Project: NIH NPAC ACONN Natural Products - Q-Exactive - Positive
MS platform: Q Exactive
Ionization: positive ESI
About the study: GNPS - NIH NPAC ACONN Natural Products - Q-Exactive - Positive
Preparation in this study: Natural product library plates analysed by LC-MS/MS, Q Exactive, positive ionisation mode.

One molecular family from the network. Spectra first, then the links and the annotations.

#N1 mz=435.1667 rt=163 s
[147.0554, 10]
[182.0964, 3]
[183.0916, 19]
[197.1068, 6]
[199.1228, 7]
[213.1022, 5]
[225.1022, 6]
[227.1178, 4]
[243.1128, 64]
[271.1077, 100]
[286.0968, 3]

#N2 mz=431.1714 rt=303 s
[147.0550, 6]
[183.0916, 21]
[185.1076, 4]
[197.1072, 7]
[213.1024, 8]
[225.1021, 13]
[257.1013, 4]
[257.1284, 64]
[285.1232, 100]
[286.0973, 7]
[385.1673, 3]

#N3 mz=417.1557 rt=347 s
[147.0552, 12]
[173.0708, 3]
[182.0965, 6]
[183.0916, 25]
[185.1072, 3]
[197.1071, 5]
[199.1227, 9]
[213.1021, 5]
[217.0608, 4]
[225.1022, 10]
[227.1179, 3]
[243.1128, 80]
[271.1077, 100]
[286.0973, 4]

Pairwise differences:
N3 to N1: +18.0110, +H2O
N3 to N2: +14.0157, +CH2

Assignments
N1: Neutral formula C23H22N4O5 ([M+H]+); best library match Tryptoquivaline Q, SMILES CC1(C)NC2N(C1=O)c1ccccc1C2(O)CC(C(=O)O)n1cnc2ccccc2c1=O. Class: Diazanaphthalenes.
N3: Peaks explained: 271.1077 C15H15N2O3+, 243.1128 C14H15N2O2+. The ion is C23H21N4O4+.
N2: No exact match. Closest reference: Tryptoquivaline Q, CC1(C)NC2N(C1=O)c1ccccc1C2(O)CC(C(=O)O)n1cnc2ccccc2c1=O ([M+H-H2O]+ 417.1557), shifted by +14.0157 (+CH2). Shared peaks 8, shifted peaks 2. Ion formula C24H23N4O4+. Most simply one more CH2 (methylated form or homolog), position undetermined. Treat the relationship as a lead only.
